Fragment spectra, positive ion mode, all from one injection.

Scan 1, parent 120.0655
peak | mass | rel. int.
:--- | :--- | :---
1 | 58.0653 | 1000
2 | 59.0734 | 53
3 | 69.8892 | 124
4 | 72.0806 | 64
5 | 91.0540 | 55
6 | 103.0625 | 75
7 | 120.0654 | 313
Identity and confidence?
Composition C4H10NO3+; not identified further. Confidence 1.00.
Candidates for C4H9NO3 [M+H]+, with the chance of each: 2-hydroxy-N,N-dimethyl-2-oxoethanamine oxide, C[N+](C)([O-])CC(=O)O (in silico): 0.07; 2-[hydroxy(methyl)amino]propanoic acid, CC(C(=O)O)N(C)O (in silico): 0.04; not listed: 0.89
Peak formulas, by exact mass: 58.0653 C3H8N+ (loss of CH2O3); 120.0654 C4H10NO3+ (precursor)

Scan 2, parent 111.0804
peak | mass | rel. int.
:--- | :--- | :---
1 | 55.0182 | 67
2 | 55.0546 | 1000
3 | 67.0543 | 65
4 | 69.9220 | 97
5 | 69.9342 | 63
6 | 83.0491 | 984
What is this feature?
Composition C7H11O+; not identified further. Confidence 1.00.
Peak formulas, by exact mass: 55.0182 C3H3O+ (loss of C4H8); 55.0546 C4H7+ (loss of C3H4O); 67.0543 C5H7+ (loss of C2H4O); 83.0491 C5H7O+ (loss of C2H4)

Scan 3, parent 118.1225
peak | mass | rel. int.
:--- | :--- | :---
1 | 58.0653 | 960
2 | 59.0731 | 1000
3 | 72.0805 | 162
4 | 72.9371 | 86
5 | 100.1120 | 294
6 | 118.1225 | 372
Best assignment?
C6H16NO+; most likely C6H15NO as [M+H]+. No structure assigned. Confidence 0.77.
Candidates for C6H16NO [M]+, with the chance of each: 2-methylcholine, CC(O)C[N+](C)(C)C: 0.12; 3-hydroxypropyl(trimethyl)azanium, C[N+](C)(C)CCCO: 0.04; not listed: 0.84
Peak formulas, by exact mass: 58.0653 C3H8N+ (loss of C3H8O); 72.0805 C4H10N+ (loss of C2H6O); 100.1120 C6H14N+ (loss of H2O); 118.1225 C6H16NO+ (precursor)

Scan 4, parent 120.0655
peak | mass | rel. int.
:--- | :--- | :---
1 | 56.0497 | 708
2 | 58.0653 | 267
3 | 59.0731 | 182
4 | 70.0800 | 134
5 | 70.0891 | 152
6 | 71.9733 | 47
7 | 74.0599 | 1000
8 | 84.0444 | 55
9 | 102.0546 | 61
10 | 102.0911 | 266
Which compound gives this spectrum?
C4H10NO3+; most likely C4H9NO3 as [M+H]+. No structure assigned. Likely class: Carboxylic acids and derivatives. Confidence 0.94.
Candidates for C4H9NO3 [M+H]+, with the chance of each: threonine, CC(O)C(N)C(=O)O: 0.15; not listed: 0.85
Peak formulas, by exact mass: 56.0497 C3H6N+ (loss of CH2O2 + H2O); 58.0653 C3H8N+ (loss of CH2O3); 74.0599 C3H8NO+ (loss of CH2O2); 84.0444 C4H6NO+ (loss of 2 H2O); 102.0546 C4H8NO2+ (loss of H2O)

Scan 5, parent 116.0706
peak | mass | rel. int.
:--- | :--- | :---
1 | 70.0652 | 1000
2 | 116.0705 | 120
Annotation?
C5H10NO2+; most likely C5H9NO2 as [M+H]+. No structure assigned. Likely class: Carboxylic acids and derivatives. Confidence 0.93.
Candidates for C5H9NO2 [M+H]+, with the chance of each: Proline, O=C(O)C1CCCN1: 0.37; Allylglycine, C=CCC(N)C(=O)O: 0.05; not listed: 0.58
Peak formulas, by exact mass: 70.0652 C4H8N+ (loss of CH2O2); 116.0705 C5H10NO2+ (precursor)
